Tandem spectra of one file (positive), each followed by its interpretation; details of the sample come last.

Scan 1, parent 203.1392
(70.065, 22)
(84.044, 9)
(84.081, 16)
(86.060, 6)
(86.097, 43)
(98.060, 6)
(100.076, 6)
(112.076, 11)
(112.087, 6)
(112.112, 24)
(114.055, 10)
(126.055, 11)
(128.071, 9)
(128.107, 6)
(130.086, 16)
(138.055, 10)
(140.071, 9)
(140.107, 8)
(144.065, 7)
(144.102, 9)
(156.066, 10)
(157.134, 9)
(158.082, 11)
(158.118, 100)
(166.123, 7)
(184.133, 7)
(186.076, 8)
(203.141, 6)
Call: Ion C9H19N2O3+, likely [M+H]+ of C9H18N2O3; structure open. Estimated probability 0.91. Elutes at 0.4 min.
Fragment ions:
  203.141 C9H19N2O3+ (precursor)
  158.118 C8H16NO2+ (CH3NO lost)
  158.082 C7H12NO3+ (C2H7N lost)
  157.134 C8H17N2O+ (CH2O2 lost)
  144.102 C7H14NO2+ (C2H5NO lost)
  144.065 C6H10NO3+ (C3H9N lost)
  140.107 C8H14NO+ (CH5NO2 lost)
  140.071 C7H10NO2+ (C2H9NO lost)
  130.086 C6H12NO2+ (C3H7NO lost)
  128.107 C7H14NO+ (C2H5NO2 lost)
  128.071 C6H10NO2+ (C3H9NO lost)
  126.055 C6H8NO2+ (C3H11NO lost)
  114.055 C5H8NO2+ (C4H11NO lost)
  112.112 C7H14N+ (C2H5NO3 lost)
  112.076 C6H10NO+ (C3H9NO2 lost)
  100.076 C5H10NO+
  98.060 C5H8NO+
  86.097 C5H12N+
  86.060 C4H8NO+
  84.081 C5H10N+
  84.044 C4H6NO+
  70.065 C4H8N+

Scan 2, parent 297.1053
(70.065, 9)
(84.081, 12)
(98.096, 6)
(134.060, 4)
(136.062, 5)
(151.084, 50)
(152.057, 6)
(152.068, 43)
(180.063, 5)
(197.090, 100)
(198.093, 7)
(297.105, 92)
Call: Ion C11H18N2NaO6+, likely [M+Na]+ of C11H18N2O6; structure open. Likely class: Carboxylic acids and derivatives. Estimated probability 0.91. Elutes at 0.5 min.
Fragment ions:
  297.105 C11H18N2NaO6+ (precursor)
  197.090 C7H14N2NaO3+
  180.063 C7H11NNaO3+
  152.068 C6H11NNaO2+
  151.084 C6H12N2NaO+
  136.062 C4H10NO4+
  134.060 C8H8NO+
  98.096 C6H12N+
  84.081 C5H10N+
  70.065 C4H8N+
Possible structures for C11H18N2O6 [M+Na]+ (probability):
  CC(=O)NCCCC(NC(=O)CCC(=O)O)C(=O)O (in silico): 0.12
  not listed: 0.88

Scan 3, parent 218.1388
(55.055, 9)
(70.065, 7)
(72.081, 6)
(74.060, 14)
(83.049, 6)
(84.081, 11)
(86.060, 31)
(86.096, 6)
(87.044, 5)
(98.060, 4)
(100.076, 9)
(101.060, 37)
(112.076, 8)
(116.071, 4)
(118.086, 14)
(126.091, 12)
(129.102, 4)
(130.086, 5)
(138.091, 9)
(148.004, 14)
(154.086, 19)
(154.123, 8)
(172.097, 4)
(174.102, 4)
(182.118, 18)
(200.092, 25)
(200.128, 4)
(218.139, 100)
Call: Composition C10H20NO4+; not identified further. Estimated probability 1.00. Elutes at 0.4 min.
Fragment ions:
  218.139 C10H20NO4+ (precursor)
  200.128 C10H18NO3+ (H2O lost)
  182.118 C10H16NO2+ (2 H2O lost)
  172.097 C8H14NO3+ (C2H6O lost)
  154.123 C9H16NO+ (CH2O2 + H2O lost)
  154.086 C8H12NO2+ (C2H8O2 lost)
  138.091 C8H12NO+ (C2H8O3 lost)
  130.086 C6H12NO2+ (C4H8O2 lost)
  126.091 C7H12NO+ (C3H8O3 lost)
  118.086 C5H12NO2+
  116.071 C5H10NO2+
  112.076 C6H10NO+
  101.060 C5H9O2+
  100.076 C5H10NO+
  98.060 C5H8NO+
  87.044 C4H7O2+
  86.096 C5H12N+
  86.060 C4H8NO+
  84.081 C5H10N+
  83.049 C5H7O+
  74.060 C3H8NO+
  72.081 C4H10N+
  70.065 C4H8N+
  55.055 C4H7+

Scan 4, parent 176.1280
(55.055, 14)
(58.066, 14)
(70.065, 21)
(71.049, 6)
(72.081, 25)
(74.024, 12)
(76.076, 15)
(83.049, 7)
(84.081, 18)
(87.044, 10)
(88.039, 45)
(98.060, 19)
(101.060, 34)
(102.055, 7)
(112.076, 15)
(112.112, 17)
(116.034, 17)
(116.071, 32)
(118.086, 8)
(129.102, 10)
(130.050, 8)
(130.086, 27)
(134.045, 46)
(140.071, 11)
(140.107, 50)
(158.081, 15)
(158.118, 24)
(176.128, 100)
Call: Ion C8H18NO3+, likely [M+H]+ of C8H17NO3; structure open. Estimated probability 0.94. Elutes at 0.4 min.
Fragment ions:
  176.128 C8H18NO3+ (precursor)
  158.118 C8H16NO2+ (H2O lost)
  140.107 C8H14NO+ (2 H2O lost)
  130.086 C6H12NO2+ (C2H6O lost)
  118.086 C5H12NO2+ (C3H6O lost)
  116.071 C5H10NO2+ (C3H8O lost)
  112.112 C7H14N+ (CH2O2 + H2O lost)
  112.076 C6H10NO+ (C2H8O2 lost)
  102.055 C4H8NO2+ (C4H10O lost)
  101.060 C5H9O2+ (C3H9NO lost)
  98.060 C5H8NO+ (C3H10O2 lost)
  88.039 C3H6NO2+ (C5H12O lost)
  87.044 C4H7O2+ (C4H11NO lost)
  84.081 C5H10N+ (C3H8O3 lost)
  83.049 C5H7O+ (C3H11NO2 lost)
  76.076 C3H10NO+
  74.024 C2H4NO2+
  72.081 C4H10N+
  71.049 C4H7O+
  70.065 C4H8N+
  58.066 C3H8N+
  55.055 C4H7+
Possible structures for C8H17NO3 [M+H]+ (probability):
  5-(2-hydroxypropylamino)pentanoic acid, CC(O)CNCCCCC(=O)O: 0.33
  5-(1-hydroxypropan-2-ylamino)pentanoic acid, CC(CO)NCCCCC(=O)O: 0.06
  not listed: 0.61

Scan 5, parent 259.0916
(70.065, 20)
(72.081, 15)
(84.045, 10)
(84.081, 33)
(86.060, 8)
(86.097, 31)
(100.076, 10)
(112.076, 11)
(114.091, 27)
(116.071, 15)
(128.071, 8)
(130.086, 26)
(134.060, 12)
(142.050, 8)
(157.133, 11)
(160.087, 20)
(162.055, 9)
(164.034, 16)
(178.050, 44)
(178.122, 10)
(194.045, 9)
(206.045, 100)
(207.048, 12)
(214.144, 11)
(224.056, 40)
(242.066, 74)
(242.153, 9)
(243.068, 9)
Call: Composition C10H15N2O6+; not identified further. Estimated probability 1.00. Elutes at 0.5 min.
Fragment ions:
  242.066 C10H12NO6+ (NH3 lost)
  224.056 C10H10NO5+ (H2O + NH3 lost)
  206.045 C10H8NO4+ (2 H2O + NH3 lost)
  194.045 C9H8NO4+ (CH7NO2 lost)
  178.050 C9H8NO3+ (CH7NO3 lost)
  164.034 C8H6NO3+ (C2H9NO3 lost)
  162.055 C9H8NO2+ (CH7NO4 lost)
  142.050 C6H8NO3+
  134.060 C8H8NO+
  130.086 C6H12NO2+
  128.071 C6H10NO2+
  116.071 C5H10NO2+
  114.091 C6H12NO+
  112.076 C6H10NO+
  100.076 C5H10NO+
  86.097 C5H12N+
  86.060 C4H8NO+
  84.081 C5H10N+
  84.045 C4H6NO+
  72.081 C4H10N+
  70.065 C4H8N+

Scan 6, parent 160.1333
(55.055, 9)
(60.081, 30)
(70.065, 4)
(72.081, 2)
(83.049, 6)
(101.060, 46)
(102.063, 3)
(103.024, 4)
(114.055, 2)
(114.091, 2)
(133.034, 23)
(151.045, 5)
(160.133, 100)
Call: Composition C8H18NO2+; not identified further. Estimated probability 1.00. Elutes at 0.3 min.
Fragment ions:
  160.133 C8H18NO2+ (precursor)
  114.091 C6H12NO+ (C2H6O lost)
  101.060 C5H9O2+ (C3H9N lost)
  83.049 C5H7O+ (C3H11NO lost)
  72.081 C4H10N+ (C4H8O2 lost)
  70.065 C4H8N+ (C4H10O2 lost)
  60.081 C3H10N+
  55.055 C4H7+

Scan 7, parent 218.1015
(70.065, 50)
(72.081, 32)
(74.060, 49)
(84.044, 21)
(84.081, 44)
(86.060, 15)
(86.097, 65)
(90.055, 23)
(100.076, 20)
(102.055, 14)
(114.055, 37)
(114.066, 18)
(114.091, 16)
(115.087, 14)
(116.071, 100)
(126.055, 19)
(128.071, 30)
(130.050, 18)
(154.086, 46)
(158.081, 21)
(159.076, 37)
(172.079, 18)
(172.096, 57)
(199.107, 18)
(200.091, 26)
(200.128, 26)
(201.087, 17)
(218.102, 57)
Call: Ion C9H16NO5+, likely [M+H]+ of C9H15NO5; structure open. Likely class: Carboxylic acids and derivatives. Estimated probability 0.95. Elutes at 0.3 min.
Fragment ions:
  218.102 C9H16NO5+ (precursor)
  200.091 C9H14NO4+ (H2O lost)
  172.096 C8H14NO3+ (CH2O2 lost)
  158.081 C7H12NO3+ (C2H4O2 lost)
  154.086 C8H12NO2+ (CH2O2 + H2O lost)
  130.050 C5H8NO3+ (C4H8O2 lost)
  128.071 C6H10NO2+ (C3H6O3 lost)
  126.055 C6H8NO2+ (C3H8O3 lost)
  116.071 C5H10NO2+
  114.091 C6H12NO+
  114.055 C5H8NO2+
  102.055 C4H8NO2+
  100.076 C5H10NO+
  90.055 C3H8NO2+
  86.097 C5H12N+
  86.060 C4H8NO+
  84.081 C5H10N+
  84.044 C4H6NO+
  74.060 C3H8NO+
  72.081 C4H10N+
  70.065 C4H8N+

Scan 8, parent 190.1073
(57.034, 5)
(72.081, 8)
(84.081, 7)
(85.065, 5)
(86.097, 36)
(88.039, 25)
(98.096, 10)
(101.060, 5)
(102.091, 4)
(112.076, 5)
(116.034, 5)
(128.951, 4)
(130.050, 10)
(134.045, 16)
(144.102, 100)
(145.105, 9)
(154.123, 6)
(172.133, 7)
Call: Composition C8H16NO4+; not identified further. Likely class: Carboxylic acids and derivatives. Estimated probability 1.00. Elutes at 0.4 min.
Fragment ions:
  144.102 C7H14NO2+ (CH2O2 lost)
  134.045 C4H8NO4+ (C4H8 lost)
  130.050 C5H8NO3+ (C3H8O lost)
  116.034 C4H6NO3+ (C4H10O lost)
  112.076 C6H10NO+ (C2H6O3 lost)
  102.091 C5H12NO+ (C3H4O3 lost)
  101.060 C5H9O2+ (C3H7NO2 lost)
  98.096 C6H12N+ (C2H4O4 lost)
  88.039 C3H6NO2+
  86.097 C5H12N+
  85.065 C5H9O+
  84.081 C5H10N+
  72.081 C4H10N+
  57.034 C3H5O+

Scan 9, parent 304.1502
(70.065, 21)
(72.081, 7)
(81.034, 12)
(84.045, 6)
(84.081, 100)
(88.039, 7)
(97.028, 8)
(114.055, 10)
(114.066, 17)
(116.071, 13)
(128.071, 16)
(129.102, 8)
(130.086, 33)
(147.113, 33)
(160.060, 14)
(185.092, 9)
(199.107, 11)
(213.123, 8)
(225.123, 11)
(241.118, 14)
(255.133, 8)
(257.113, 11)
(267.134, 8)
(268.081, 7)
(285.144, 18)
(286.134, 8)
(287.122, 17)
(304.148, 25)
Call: Ion C12H22N3O6+, likely [M+H]+ of C12H21N3O6; structure open. Likely class: Carboxylic acids and derivatives. Estimated probability 0.96. Elutes at 0.3 min.
Fragment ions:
  304.148 C12H22N3O6+ (precursor)
  287.122 C12H19N2O6+ (NH3 lost)
  257.113 C11H17N2O5+ (CH5NO lost)
  241.118 C11H17N2O4+ (CH5NO2 lost)
  225.123 C11H17N2O3+ (CH5NO3 lost)
  213.123 C10H17N2O3+ (C2H5NO3 lost)
  199.107 C9H15N2O3+
  185.092 C8H13N2O3+
  160.060 C6H10NO4+
  147.113 C6H15N2O2+
  130.086 C6H12NO2+
  129.102 C6H13N2O+
  128.071 C6H10NO2+
  116.071 C5H10NO2+
  114.066 C4H8N3O+
  114.055 C5H8NO2+
  97.028 C5H5O2+
  88.039 C3H6NO2+
  84.081 C5H10N+
  84.045 C4H6NO+
  81.034 C5H5O+
  72.081 C4H10N+
  70.065 C4H8N+

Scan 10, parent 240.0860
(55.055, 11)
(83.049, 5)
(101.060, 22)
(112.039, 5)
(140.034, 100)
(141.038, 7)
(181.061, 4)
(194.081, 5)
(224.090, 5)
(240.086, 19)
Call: Composition C11H14NO5+; not identified further. Likely class: Pyridines and derivatives. Estimated probability 1.00. Elutes at 0.4 min.
Fragment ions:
  240.086 C11H14NO5+ (precursor)
  194.081 C10H12NO3+ (CH2O2 lost)
  140.034 C6H6NO3+
  112.039 C5H6NO2+
  101.060 C5H9O2+
  83.049 C5H7O+
  55.055 C4H7+

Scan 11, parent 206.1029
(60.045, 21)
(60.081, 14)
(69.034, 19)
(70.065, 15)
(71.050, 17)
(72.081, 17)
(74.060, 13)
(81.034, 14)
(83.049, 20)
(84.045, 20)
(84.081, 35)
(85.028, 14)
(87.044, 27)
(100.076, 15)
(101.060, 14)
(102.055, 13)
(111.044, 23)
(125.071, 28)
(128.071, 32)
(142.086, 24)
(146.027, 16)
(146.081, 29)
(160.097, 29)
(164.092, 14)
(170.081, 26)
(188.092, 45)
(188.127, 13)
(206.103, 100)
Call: Best ion formula, uncertain: C8H16NO5+. Estimated probability 0.83. Elutes at 0.3 min.
Fragment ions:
  206.103 C8H16NO5+ (precursor)
  188.092 C8H14NO4+ (H2O lost)
  170.081 C8H12NO3+ (2 H2O lost)
  164.092 C6H14NO4+ (C2H2O lost)
  160.097 C7H14NO3+ (CH2O2 lost)
  146.081 C6H12NO3+ (C2H4O2 lost)
  142.086 C7H12NO2+ (CH2O2 + H2O lost)
  128.071 C6H10NO2+ (C2H6O3 lost)
  111.044 C6H7O2+ (C2H9NO3 lost)
  102.055 C4H8NO2+
  101.060 C5H9O2+
  100.076 C5H10NO+
  87.044 C4H7O2+
  85.028 C4H5O2+
  84.081 C5H10N+
  84.045 C4H6NO+
  83.049 C5H7O+
  81.034 C5H5O+
  74.060 C3H8NO+
  72.081 C4H10N+
  71.050 C4H7O+
  70.065 C4H8N+
  69.034 C4H5O+
  60.081 C3H10N+
  60.045 C2H6NO+
Possible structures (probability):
  N-(1,3,4,5,6-pentahydroxyhexan-2-yl)acetamide, CC(=O)NC(CO)C(O)C(O)C(O)CO as [M+H-H2O]+: 0.14
  CC(=O)OC1C(C)OC(O)C(N)C1O as [M+H]+: 0.05
  2-(Acetylamino)-2,6-Dideoxy-Alpha-Galactopyranose, CC(=O)NC1C(O)OC(C)C(O)C1O as [M+H]+: 0.05
  not listed: 0.76

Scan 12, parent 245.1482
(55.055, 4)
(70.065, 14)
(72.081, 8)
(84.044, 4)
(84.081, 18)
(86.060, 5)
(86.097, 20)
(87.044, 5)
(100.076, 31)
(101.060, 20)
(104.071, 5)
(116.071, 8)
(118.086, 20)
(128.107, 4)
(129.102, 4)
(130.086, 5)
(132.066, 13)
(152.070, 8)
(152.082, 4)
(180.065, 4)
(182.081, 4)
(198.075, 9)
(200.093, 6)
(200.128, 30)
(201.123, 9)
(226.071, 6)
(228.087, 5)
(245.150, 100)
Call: Ion C11H21N2O4+, likely [M+H]+ of C11H20N2O4; structure open. Likely class: Carboxylic acids and derivatives. Estimated probability 0.95. Elutes at 0.5 min.
Fragment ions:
  245.150 C11H21N2O4+ (precursor)
  201.123 C9H17N2O3+ (C2H4O lost)
  200.128 C10H18NO3+ (CH3NO lost)
  182.081 C9H12NO3+ (C2H9NO lost)
  152.070 C8H10NO2+ (C3H11NO2 lost)
  132.066 C5H10NO3+
  130.086 C6H12NO2+
  129.102 C6H13N2O+
  128.107 C7H14NO+
  118.086 C5H12NO2+
  116.071 C5H10NO2+
  104.071 C4H10NO2+
  101.060 C5H9O2+
  100.076 C5H10NO+
  87.044 C4H7O2+
  86.097 C5H12N+
  86.060 C4H8NO+
  84.081 C5H10N+
  84.044 C4H6NO+
  72.081 C4H10N+
  70.065 C4H8N+
  55.055 C4H7+

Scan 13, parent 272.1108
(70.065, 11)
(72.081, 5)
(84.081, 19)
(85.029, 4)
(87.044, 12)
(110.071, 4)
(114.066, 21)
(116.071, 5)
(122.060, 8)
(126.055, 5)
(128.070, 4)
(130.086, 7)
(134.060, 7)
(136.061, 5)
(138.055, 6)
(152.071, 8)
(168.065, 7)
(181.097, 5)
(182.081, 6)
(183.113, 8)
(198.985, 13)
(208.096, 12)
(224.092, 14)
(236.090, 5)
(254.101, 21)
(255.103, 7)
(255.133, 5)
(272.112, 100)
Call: Composition C10H19NNaO6+; not identified further. This ion alone may not settle the call. Estimated probability 0.92. Elutes at 0.3 min.
Fragment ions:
  272.112 C10H19NNaO6+ (precursor)
  254.101 C10H17NNaO5+ (H2O lost)
  182.081 C9H12NO3+ (CH7NaO3 lost)
  168.065 C8H10NO3+
  152.071 C8H10NO2+
  138.055 C7H8NO2+
  136.061 C4H10NO4+
  134.060 C8H8NO+
  130.086 C6H12NO2+
  128.070 C6H10NO2+
  126.055 C6H8NO2+
  122.060 C7H8NO+
  87.044 C4H7O2+
  85.029 C4H5O2+
  84.081 C5H10N+
  72.081 C4H10N+
  70.065 C4H8N+

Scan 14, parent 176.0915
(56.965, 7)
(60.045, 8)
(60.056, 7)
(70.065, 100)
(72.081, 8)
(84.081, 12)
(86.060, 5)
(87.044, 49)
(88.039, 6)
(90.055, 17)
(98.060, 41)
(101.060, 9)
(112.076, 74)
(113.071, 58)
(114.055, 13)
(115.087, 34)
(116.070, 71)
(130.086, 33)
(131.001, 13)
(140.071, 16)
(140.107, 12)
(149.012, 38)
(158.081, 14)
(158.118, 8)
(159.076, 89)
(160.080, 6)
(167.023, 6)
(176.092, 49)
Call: Ion C7H14NO4+, likely [M+H]+ of C7H13NO4; structure open. Estimated probability 0.97. Elutes at 0.3 min.
Fragment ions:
  176.092 C7H14NO4+ (precursor)
  158.081 C7H12NO3+ (H2O lost)
  140.071 C7H10NO2+ (2 H2O lost)
  130.086 C6H12NO2+ (CH2O2 lost)
  116.070 C5H10NO2+ (C2H4O2 lost)
  114.055 C5H8NO2+ (C2H6O2 lost)
  112.076 C6H10NO+ (CH2O2 + H2O lost)
  101.060 C5H9O2+ (C2H5NO2 lost)
  98.060 C5H8NO+ (C2H6O3 lost)
  90.055 C3H8NO2+ (C4H6O2 lost)
  88.039 C3H6NO2+ (C4H8O2 lost)
  87.044 C4H7O2+ (C3H7NO2 lost)
  86.060 C4H8NO+ (C3H6O3 lost)
  84.081 C5H10N+ (C2H4O4 lost)
  72.081 C4H10N+
  70.065 C4H8N+
  60.045 C2H6NO+
Possible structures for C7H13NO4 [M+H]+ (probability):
  CC(CC(=O)O)NC(C)C(=O)O: 0.24
  Spermidic acid, O=C(O)CCCNCCC(=O)O: 0.11
  not listed: 0.65

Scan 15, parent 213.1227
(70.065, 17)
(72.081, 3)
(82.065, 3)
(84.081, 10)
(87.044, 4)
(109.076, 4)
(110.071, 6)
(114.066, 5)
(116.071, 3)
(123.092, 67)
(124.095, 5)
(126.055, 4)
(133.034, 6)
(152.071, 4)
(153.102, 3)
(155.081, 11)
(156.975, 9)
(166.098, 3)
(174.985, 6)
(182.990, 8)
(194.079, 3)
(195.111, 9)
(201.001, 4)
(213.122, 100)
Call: Composition C10H17N2O3+; not identified further. Estimated probability 0.98. Elutes at 0.3 min.
Fragment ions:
  213.122 C10H17N2O3+ (precursor)
  155.081 C7H11N2O2+ (C3H6O lost)
  153.102 C8H13N2O+ (C2H4O2 lost)
  152.071 C8H10NO2+ (C2H7NO lost)
  126.055 C6H8NO2+ (C4H9NO lost)
  123.092 C7H11N2+ (C3H6O3 lost)
  116.071 C5H10NO2+ (C5H7NO lost)
  109.076 C6H9N2+
  87.044 C4H7O2+
  84.081 C5H10N+
  82.065 C5H8N+
  72.081 C4H10N+
  70.065 C4H8N+
Possible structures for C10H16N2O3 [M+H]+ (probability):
  Pro-Pro, O=C(O)C1CCCN1C(=O)C1CCCN1: 0.24
  not listed: 0.76

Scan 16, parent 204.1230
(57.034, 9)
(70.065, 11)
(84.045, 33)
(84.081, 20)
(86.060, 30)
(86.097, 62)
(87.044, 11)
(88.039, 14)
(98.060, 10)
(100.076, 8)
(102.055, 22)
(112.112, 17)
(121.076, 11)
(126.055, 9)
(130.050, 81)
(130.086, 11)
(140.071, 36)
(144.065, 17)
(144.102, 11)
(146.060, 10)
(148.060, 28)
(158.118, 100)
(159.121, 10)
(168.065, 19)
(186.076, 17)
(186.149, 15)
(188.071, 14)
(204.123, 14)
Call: Composition C9H18NO4+; not identified further. Likely class: Carboxylic acids and derivatives. Estimated probability 1.00. Elutes at 0.5 min.
Fragment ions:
  204.123 C9H18NO4+ (precursor)
  158.118 C8H16NO2+ (CH2O2 lost)
  148.060 C5H10NO4+ (C4H8 lost)
  144.102 C7H14NO2+ (C2H4O2 lost)
  144.065 C6H10NO3+ (C3H8O lost)
  140.071 C7H10NO2+ (C2H8O2 lost)
  130.086 C6H12NO2+ (C3H6O2 lost)
  130.050 C5H8NO3+ (C4H10O lost)
  126.055 C6H8NO2+ (C3H10O2 lost)
  112.112 C7H14N+ (C2H4O4 lost)
  102.055 C4H8NO2+
  100.076 C5H10NO+
  98.060 C5H8NO+
  88.039 C3H6NO2+
  87.044 C4H7O2+
  86.097 C5H12N+
  86.060 C4H8NO+
  84.081 C5H10N+
  84.045 C4H6NO+
  70.065 C4H8N+
  57.034 C3H5O+

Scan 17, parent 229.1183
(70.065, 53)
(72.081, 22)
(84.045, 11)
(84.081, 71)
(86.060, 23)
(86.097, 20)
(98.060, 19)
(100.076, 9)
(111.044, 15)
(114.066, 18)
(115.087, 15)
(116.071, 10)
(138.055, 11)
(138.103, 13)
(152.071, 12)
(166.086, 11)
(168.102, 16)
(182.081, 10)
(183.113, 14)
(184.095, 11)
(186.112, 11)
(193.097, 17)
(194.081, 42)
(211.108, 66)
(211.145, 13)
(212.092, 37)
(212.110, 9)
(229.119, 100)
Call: Composition C10H17N2O4+; not identified further. Estimated probability 0.99. Elutes at 0.5 min.
Fragment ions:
  229.119 C10H17N2O4+ (precursor)
  212.092 C10H14NO4+ (NH3 lost)
  211.108 C10H15N2O3+ (H2O lost)
  194.081 C10H12NO3+ (H2O + NH3 lost)
  193.097 C10H13N2O2+ (2 H2O lost)
  186.112 C9H16NO3+ (HNCO lost)
  183.113 C9H15N2O2+ (CH2O2 lost)
  182.081 C9H12NO3+ (CH5NO lost)
  168.102 C9H14NO2+ (CH3NO2 lost)
  166.086 C9H12NO2+ (CH5NO2 lost)
  152.071 C8H10NO2+ (C2H7NO2 lost)
  138.055 C7H8NO2+ (C3H9NO2 lost)
  116.071 C5H10NO2+
  115.087 C5H11N2O+
  111.044 C6H7O2+
  100.076 C5H10NO+
  98.060 C5H8NO+
  86.097 C5H12N+
  86.060 C4H8NO+
  84.081 C5H10N+
  84.045 C4H6NO+
  72.081 C4H10N+
  70.065 C4H8N+

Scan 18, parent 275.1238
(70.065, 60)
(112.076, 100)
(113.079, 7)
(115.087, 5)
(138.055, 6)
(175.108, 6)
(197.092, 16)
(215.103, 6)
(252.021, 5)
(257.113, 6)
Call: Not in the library, but it fragments like 2,5-Bis(acetylamino)pentanoic acid (CC(=O)NCCCC(NC(C)=O)C(=O)O) offset by +58.0055 = +C2H2O2. Formula C11H18N2O6, [M+H]+. Treat the relationship as a lead only. Elutes at 0.4 min.
Fragment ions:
  257.113 C11H17N2O5+ (H2O lost)
  215.103 C9H15N2O4+ (C2H4O2 lost)
  197.092 C9H13N2O3+ (C2H6O3 lost)
  175.108 C7H15N2O3+
  115.087 C5H11N2O+
  112.076 C6H10NO+
  70.065 C4H8N+

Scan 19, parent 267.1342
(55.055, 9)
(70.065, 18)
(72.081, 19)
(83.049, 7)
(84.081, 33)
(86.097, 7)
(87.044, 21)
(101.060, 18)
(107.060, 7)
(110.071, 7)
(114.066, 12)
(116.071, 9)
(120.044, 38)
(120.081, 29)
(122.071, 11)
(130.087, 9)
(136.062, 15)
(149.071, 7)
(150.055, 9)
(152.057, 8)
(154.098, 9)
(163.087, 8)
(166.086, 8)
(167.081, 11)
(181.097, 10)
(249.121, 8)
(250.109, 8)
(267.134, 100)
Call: Ion C13H19N2O4+, likely [M+H]+ of C13H18N2O4; structure open. Estimated probability 0.95. Elutes at 0.5 min.
Fragment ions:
  267.134 C13H19N2O4+ (precursor)
  250.109 C13H16NO4+ (NH3 lost)
  181.097 C9H13N2O2+ (C4H6O2 lost)
  167.081 C8H11N2O2+
  166.086 C9H12NO2+
  163.087 C9H11N2O+
  152.057 C7H8N2O2+•
  150.055 C8H8NO2+
  149.071 C8H9N2O+
  130.087 C6H12NO2+
  120.081 C8H10N+
  120.044 C7H6NO+
  116.071 C5H10NO2+
  107.060 C6H7N2+
  101.060 C5H9O2+
  87.044 C4H7O2+
  86.097 C5H12N+
  84.081 C5H10N+
  83.049 C5H7O+
  72.081 C4H10N+
  70.065 C4H8N+
  55.055 C4H7+

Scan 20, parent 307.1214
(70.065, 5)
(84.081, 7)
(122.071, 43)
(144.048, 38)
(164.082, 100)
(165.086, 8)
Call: Ion C14H19N4O2S+, likely [M]+ of C14H19N4O2S; structure open. Likely class: Diazines. Estimated probability 0.96. Elutes at 0.4 min.
Fragment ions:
  164.082 C8H10N3O+
  144.048 C6H10NOS+
  122.071 C6H8N3+
  84.081 C5H10N+
  70.065 C4H8N+
Possible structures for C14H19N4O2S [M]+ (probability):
  CC(=O)Nc1nc(C)ncc1C[n+]1csc(CCO)c1C (in silico): 0.20
  CC(=O)OCCc1sc[n+](Cc2cnc(C)nc2N)c1C: 0.09
  CC(=O)Nc1ccc(C[n+]2csc(CCO)c2C)c(N)n1: 0.03
  not listed: 0.68

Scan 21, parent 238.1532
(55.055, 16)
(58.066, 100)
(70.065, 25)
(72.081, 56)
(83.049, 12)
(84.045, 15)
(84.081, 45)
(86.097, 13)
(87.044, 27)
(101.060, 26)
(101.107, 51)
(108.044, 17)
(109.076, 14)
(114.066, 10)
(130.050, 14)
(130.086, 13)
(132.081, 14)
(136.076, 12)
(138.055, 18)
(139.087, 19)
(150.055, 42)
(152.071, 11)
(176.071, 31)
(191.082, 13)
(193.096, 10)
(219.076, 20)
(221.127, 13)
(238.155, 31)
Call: Composition C12H20N3O2+; not identified further. Estimated probability 0.92. Elutes at 0.4 min.
Fragment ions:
  238.155 C12H20N3O2+ (precursor)
  221.127 C12H17N2O2+ (NH3 lost)
  193.096 C10H13N2O2+ (C2H7N lost)
  152.071 C8H10NO2+ (C4H10N2 lost)
  150.055 C8H8NO2+ (C4H12N2 lost)
  139.087 C7H11N2O+ (C5H9NO lost)
  138.055 C7H8NO2+
  136.076 C8H10NO+
  132.081 C9H10N+
  130.086 C6H12NO2+
  114.066 C4H8N3O+
  109.076 C6H9N2+
  108.044 C6H6NO+
  101.107 C5H13N2+
  101.060 C5H9O2+
  87.044 C4H7O2+
  86.097 C5H12N+
  84.081 C5H10N+
  84.045 C4H6NO+
  83.049 C5H7O+
  72.081 C4H10N+
  70.065 C4H8N+
  58.066 C3H8N+
  55.055 C4H7+

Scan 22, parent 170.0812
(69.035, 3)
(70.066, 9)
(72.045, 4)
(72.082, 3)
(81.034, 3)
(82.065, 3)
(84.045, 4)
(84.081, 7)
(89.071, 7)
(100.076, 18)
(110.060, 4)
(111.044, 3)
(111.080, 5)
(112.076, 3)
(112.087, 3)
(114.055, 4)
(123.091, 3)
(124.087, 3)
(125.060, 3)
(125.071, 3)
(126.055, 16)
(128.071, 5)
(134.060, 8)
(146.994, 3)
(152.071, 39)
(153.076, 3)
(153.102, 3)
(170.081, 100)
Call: Composition C8H12NO3+; not identified further. Estimated probability 1.00. Elutes at 0.4 min.
Fragment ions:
  170.081 C8H12NO3+ (precursor)
  152.071 C8H10NO2+ (H2O lost)
  134.060 C8H8NO+ (2 H2O lost)
  128.071 C6H10NO2+ (C2H2O lost)
  126.055 C6H8NO2+ (C2H4O lost)
  125.060 C7H9O2+ (CH3NO lost)
  114.055 C5H8NO2+ (C3H4O lost)
  112.076 C6H10NO+ (C2H2O2 lost)
  111.080 C7H11O+ (CHNO2 lost)
  111.044 C6H7O2+ (C2H5NO lost)
  110.060 C6H8NO+ (C2H4O2 lost)
  100.076 C5H10NO+ (C3H2O2 lost)
  84.081 C5H10N+ (C3H2O3 lost)
  84.045 C4H6NO+ (C4H6O2 lost)
  82.065 C5H8N+ (C3H4O3 lost)
  81.034 C5H5O+ (C3H7NO2 lost)
  72.082 C4H10N+ (C4H2O3 lost)
  72.045 C3H6NO+ (C5H6O2 lost)
  70.066 C4H8N+
  69.035 C4H5O+

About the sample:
Organism or sample type: Mus musculus
Acquired on: Q Exactive
Preparation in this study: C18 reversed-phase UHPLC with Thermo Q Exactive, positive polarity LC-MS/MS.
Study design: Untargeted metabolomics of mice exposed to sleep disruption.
This injection: strain: C57BL/6N; treatment: sleep disruption (group not specified); method: C18 reversed-phase UHPLC, positive mode, Q Exactive
Study: ONR MouseStudy
